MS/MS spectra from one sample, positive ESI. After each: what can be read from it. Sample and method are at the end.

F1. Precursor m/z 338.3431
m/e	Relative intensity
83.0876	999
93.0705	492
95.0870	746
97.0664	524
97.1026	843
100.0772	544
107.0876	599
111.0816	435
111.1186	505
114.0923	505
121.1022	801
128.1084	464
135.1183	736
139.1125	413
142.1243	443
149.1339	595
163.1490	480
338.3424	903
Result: Ion formula C22H44NO+; adduct and structure open. Class: Fatty Acyls. (p = 1.00). Elutes at 9.2 min.
Annotated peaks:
338.3424 C22H44NO+ (precursor)
163.1490 C12H19+
149.1339 C11H17+
142.1243 C8H16NO+
139.1125 C9H15O+
135.1183 C10H15+
128.1084 C7H14NO+
121.1022 C9H13+
114.0923 C6H12NO+
111.1186 C8H15+
111.0816 C7H11O+
107.0876 C8H11+
100.0772 C5H10NO+
97.1026 C7H13+
97.0664 C6H9O+
95.0870 C7H11+
93.0705 C7H9+
83.0876 C6H11+

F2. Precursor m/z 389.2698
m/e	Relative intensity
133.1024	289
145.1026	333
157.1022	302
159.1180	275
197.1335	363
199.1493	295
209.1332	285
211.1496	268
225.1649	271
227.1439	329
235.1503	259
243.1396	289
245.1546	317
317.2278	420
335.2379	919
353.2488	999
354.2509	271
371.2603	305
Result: Ion formula C24H37O4+; adduct and structure open. Another ion of the same compound would help confirm this. (p = 0.96). Elutes at 4.9 min.
Annotated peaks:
371.2603 C24H35O3+ (H2O lost)
353.2488 C24H33O2+ (2 H2O lost)
335.2379 C24H31O+ (3 H2O lost)
317.2278 C24H29+ (H8O4 lost)
245.1546 C16H21O2+
243.1396 C16H19O2+
227.1439 C16H19O+
225.1649 C17H21+
211.1496 C16H19+
209.1332 C16H17+
199.1493 C15H19+
197.1335 C15H17+
159.1180 C12H15+
157.1022 C12H13+
145.1026 C11H13+
133.1024 C10H13+

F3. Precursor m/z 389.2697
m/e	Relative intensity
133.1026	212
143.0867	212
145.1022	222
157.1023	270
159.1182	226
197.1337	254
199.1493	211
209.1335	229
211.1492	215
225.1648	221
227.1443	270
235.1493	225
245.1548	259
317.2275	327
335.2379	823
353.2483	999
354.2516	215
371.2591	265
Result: Ion formula C24H37O4+; adduct and structure open. Class: Steroids and steroid derivatives. May be an in-source fragment. (p = 1.00). Elutes at 4.9 min.
Annotated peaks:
371.2591 C24H35O3+ (H2O lost)
353.2483 C24H33O2+ (2 H2O lost)
335.2379 C24H31O+ (3 H2O lost)
317.2275 C24H29+ (H8O4 lost)
245.1548 C16H21O2+
227.1443 C16H19O+
225.1648 C17H21+
211.1492 C16H19+
209.1335 C16H17+
199.1493 C15H19+
197.1337 C15H17+
159.1182 C12H15+
157.1023 C12H13+
145.1022 C11H13+
143.0867 C11H11+
133.1026 C10H13+

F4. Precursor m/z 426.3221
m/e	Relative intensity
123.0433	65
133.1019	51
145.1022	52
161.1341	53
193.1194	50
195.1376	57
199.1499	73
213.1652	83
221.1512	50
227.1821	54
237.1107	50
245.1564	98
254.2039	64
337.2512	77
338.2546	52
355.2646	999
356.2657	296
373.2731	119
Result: C24H40O5, [M+NH4]+: cholic acid or an isomer (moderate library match). CC(CCC(=O)O)C1CCC2C3C(O)CC4CC(O)CCC4(C)C3CC(O)C12C. Belongs to Steroids and steroid derivatives. Elutes at 5.3 min.
Annotated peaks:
373.2731 C24H37O3+ (2 H2O + NH3 lost)
355.2646 C24H35O2+ (H9NO3 lost)
337.2512 C24H33O+ (H11NO4 lost)
227.1821 C17H23+
213.1652 C16H21+
199.1499 C15H19+
161.1341 C12H17+
145.1022 C11H13+
133.1019 C10H13+

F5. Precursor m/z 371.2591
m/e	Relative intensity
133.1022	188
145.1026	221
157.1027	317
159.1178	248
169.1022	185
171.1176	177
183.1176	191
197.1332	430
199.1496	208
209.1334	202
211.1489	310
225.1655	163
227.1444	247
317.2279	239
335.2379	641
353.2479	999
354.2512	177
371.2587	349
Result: Best ion formula, uncertain: C24H35O3+. May be an in-source fragment. (p = 0.71). Elutes at 4.9 min.
Annotated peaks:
371.2587 C24H35O3+ (precursor)
353.2479 C24H33O2+ (H2O lost)
335.2379 C24H31O+ (2 H2O lost)
317.2279 C24H29+ (3 H2O lost)
227.1444 C16H19O+
225.1655 C17H21+
211.1489 C16H19+
209.1334 C16H17+
199.1496 C15H19+
197.1332 C15H17+
183.1176 C14H15+
171.1176 C13H15+
169.1022 C13H13+
159.1178 C12H15+
157.1027 C12H13+
145.1026 C11H13+
133.1022 C10H13+

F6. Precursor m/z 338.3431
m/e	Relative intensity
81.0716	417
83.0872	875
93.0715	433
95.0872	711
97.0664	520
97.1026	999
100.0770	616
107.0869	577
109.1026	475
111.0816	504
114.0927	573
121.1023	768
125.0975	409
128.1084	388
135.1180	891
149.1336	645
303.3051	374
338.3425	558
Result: Ion formula C22H44NO+; adduct and structure open. Class: Fatty Acyls. (p = 1.00). Elutes at 9.2 min.
Annotated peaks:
338.3425 C22H44NO+ (precursor)
303.3051 C22H39+ (H2O + NH3 lost)
149.1336 C11H17+
135.1180 C10H15+
128.1084 C7H14NO+
125.0975 C8H13O+
121.1023 C9H13+
114.0927 C6H12NO+
111.0816 C7H11O+
109.1026 C8H13+
107.0869 C8H11+
100.0770 C5H10NO+
97.1026 C7H13+
97.0664 C6H9O+
95.0872 C7H11+
93.0715 C7H9+
83.0872 C6H11+
81.0716 C6H9+

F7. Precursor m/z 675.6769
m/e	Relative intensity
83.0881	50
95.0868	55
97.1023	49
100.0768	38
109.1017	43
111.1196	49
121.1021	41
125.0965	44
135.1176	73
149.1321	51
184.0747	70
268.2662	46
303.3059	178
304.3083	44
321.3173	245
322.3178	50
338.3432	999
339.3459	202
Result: Ion formula C44H87N2O2+; adduct and structure open. Class: Fatty Acyls. (p = 0.99). Elutes at 9.2 min.
Annotated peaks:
338.3432 C22H44NO+
321.3173 C22H41O+
268.2662 C17H34NO+
149.1321 C11H17+
135.1176 C10H15+
125.0965 C8H13O+
121.1021 C9H13+
109.1017 C8H13+
97.1023 C7H13+
95.0868 C7H11+

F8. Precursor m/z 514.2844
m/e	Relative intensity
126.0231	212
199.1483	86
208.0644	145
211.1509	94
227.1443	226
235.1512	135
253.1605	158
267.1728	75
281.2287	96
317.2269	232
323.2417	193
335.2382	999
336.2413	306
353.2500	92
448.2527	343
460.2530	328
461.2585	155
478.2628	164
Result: Ion C26H44NO7S+, likely [M+H]+ of C26H43NO7S; structure open. Class: Steroids and steroid derivatives. (p = 0.92). Elutes at 4.0 min.
Annotated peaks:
478.2628 C26H40NO5S+ (2 H2O lost)
460.2530 C26H38NO4S+ (3 H2O lost)
448.2527 C25H38NO4S+ (CH6O3 lost)
335.2382 C24H31O+
317.2269 C24H29+
253.1605 C18H21O+
227.1443 C16H19O+
208.0644 C7H14NO4S+
199.1483 C15H19+
126.0231 C2H8NO3S+
Candidates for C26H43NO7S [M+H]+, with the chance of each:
7-oxo-taurodeoxycholate, CC(CCC(=O)NCCS(=O)(=O)O)C1CCC2C3C(=O)CC4CC(O)CCC4(C)C3CC(O)C12C: 0.49
CC(CCC(=O)NCCS(=O)(=O)O)C1CCC23C4C(CC(O)C12C)C1(C)CCC(O)CC1CC43O: 0.03
not listed: 0.48

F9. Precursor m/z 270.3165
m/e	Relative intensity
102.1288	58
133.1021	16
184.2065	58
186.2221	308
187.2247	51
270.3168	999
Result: Ion formula C18H40N+; adduct and structure open. Class: Organonitrogen compounds. (p = 1.00). Elutes at 6.2 min.
Annotated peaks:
270.3168 C18H40N+ (precursor)
186.2221 C12H28N+ (C6H12 lost)
184.2065 C12H26N+ (C6H14 lost)
102.1288 C6H16N+

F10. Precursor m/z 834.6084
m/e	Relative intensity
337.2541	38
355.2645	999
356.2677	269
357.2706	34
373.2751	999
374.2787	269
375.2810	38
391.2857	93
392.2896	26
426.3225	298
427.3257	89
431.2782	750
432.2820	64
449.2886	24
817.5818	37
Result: Ion formula C48H84NO10+; adduct and structure open. Class: Steroids and steroid derivatives. (p = 0.97). Elutes at 5.2 min.
Annotated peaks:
391.2857 C24H39O4+
373.2751 C24H37O3+
355.2645 C24H35O2+

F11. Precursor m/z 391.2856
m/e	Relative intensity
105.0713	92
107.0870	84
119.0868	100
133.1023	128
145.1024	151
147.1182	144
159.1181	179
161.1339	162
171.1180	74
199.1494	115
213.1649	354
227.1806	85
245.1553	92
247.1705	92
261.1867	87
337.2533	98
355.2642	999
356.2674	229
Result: Level 2: cholic acid | C24H40O5 | [M+H-H2O]+ | C1CC(C(C)CCC(=O)O)C2(C)C(O)CC3C(C(O)CC4CC(O)CCC43C)C12 Ambiguous: CC(CCC(=O)O)C1CCC2(O)C3C(O)CC4CC(O)CCC4(C)C3CCC12C fits too. Belongs to Lipids and lipid-like molecules > Steroids and steroid derivatives. Elutes at 5.2 min.
Annotated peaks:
355.2642 C24H35O2+ (2 H2O lost)
337.2533 C24H33O+ (3 H2O lost)
261.1867 C17H25O2+
247.1705 C16H23O2+
245.1553 C16H21O2+
227.1806 C17H23+
213.1649 C16H21+
199.1494 C15H19+
171.1180 C13H15+
161.1339 C12H17+
159.1181 C12H15+
147.1182 C11H15+
145.1024 C11H13+
133.1023 C10H13+
119.0868 C9H11+
107.0870 C8H11+
105.0713 C8H9+

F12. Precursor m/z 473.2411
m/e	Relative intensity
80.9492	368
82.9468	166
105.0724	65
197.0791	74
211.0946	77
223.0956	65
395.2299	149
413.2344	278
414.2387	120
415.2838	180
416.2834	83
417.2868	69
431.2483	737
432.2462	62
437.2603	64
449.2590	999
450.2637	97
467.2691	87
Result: No annotation. Elutes at 5.9 min.

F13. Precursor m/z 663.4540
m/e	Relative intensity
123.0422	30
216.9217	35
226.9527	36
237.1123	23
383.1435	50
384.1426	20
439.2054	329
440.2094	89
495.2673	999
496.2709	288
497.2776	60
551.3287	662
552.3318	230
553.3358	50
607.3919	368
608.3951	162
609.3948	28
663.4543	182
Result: Tris(2,4-di-tert-butylphenyl)phosphate, C42H63O4P, [M+H]+, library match (level 2). SMILES CC(C)(C)c1ccc(OP(=O)(Oc2ccc(C(C)(C)C)cc2C(C)(C)C)Oc2ccc(C(C)(C)C)cc2C(C)(C)C)c(C(C)(C)C)c1. (Organic acids and derivatives > Organic phosphoric acids and derivatives). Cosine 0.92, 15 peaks. Elutes at 11.2 min.
Annotated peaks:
663.4543 C42H64O4P+ (precursor)
607.3919 C38H56O4P+ (C4H8 lost)
551.3287 C34H48O4P+
495.2673 C30H40O4P+
439.2054 C26H32O4P+
383.1435 C22H24O4P+

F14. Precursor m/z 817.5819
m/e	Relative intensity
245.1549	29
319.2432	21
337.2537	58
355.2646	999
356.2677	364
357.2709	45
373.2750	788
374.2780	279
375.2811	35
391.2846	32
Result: Best ion formula, uncertain: C48H81O10+. (p = 0.72). Elutes at 5.2 min.
Annotated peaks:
373.2750 C24H37O3+
355.2646 C24H35O2+
337.2537 C24H33O+

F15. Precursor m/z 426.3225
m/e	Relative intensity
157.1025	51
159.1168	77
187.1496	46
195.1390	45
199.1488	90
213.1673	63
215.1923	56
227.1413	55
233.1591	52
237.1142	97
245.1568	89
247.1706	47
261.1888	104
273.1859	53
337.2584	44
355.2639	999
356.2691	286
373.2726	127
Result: cholic acid, CC(CCC(=O)O)C1CCC2C3C(O)CC4CC(O)CCC4(C)C3CC(O)C12C or a close isomer (C24H40O5, [M+NH4]+). Class: Steroids and steroid derivatives. (p = 0.94). Elutes at 5.3 min.
Annotated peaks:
373.2726 C24H37O3+ (2 H2O + NH3 lost)
355.2639 C24H35O2+ (H9NO3 lost)
337.2584 C24H33O+ (H11NO4 lost)
213.1673 C16H21+
199.1488 C15H19+
195.1390 C12H19O2+
187.1496 C14H19+
159.1168 C12H15+
157.1025 C12H13+
Candidates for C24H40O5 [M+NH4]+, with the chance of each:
cholic acid, CC(CCC(=O)O)C1CCC2C3C(O)CC4CC(O)CCC4(C)C3CC(O)C12C: 0.43
Muricholic acid, CC(CCC(=O)O)C1CCC2C3C(O)C(O)C4CC(O)CCC4(C)C3CCC12C: 0.10
CC(CCC(=O)O)C1C(O)CC2C3C(O)CC4CCCCC4(C)C3CC(O)C21C: 0.07
CC(CCC(=O)O)C1CC(O)C2C3CCC4CC(O)CCC4(C)C3C(O)CC12C: 0.05
1,3,12-Trihydroxycholan-24-oic acid, CC(CCC(=O)O)C1CCC2C3CCC4CC(O)CC(O)C4(C)C3CC(O)C12C: 0.04
not listed: 0.31

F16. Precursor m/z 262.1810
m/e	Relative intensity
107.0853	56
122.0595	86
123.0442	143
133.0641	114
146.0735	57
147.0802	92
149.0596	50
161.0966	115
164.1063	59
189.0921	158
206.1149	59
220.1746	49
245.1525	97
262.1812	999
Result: Ion formula C16H24NO2+; adduct and structure open. (p = 1.00). Elutes at 12.1 min.
Annotated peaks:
262.1812 C16H24NO2+ (precursor)
245.1525 C16H21O2+ (NH3 lost)
189.0921 C12H13O2+ (C4H11N lost)
164.1063 C10H14NO+ (C6H10O lost)
161.0966 C11H13O+
149.0596 C9H9O2+
147.0802 C10H11O+
133.0641 C9H9O+
123.0442 C7H7O2+
122.0595 C7H8NO+
107.0853 C8H11+

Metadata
Source given for the study: fish gut microbiome
Mass spectrometer: maXis
Method: maXis LC-MS/MS
Material: gut microbiome culture with seaweed
Title: Seaweed Digestion Cultures
Accession: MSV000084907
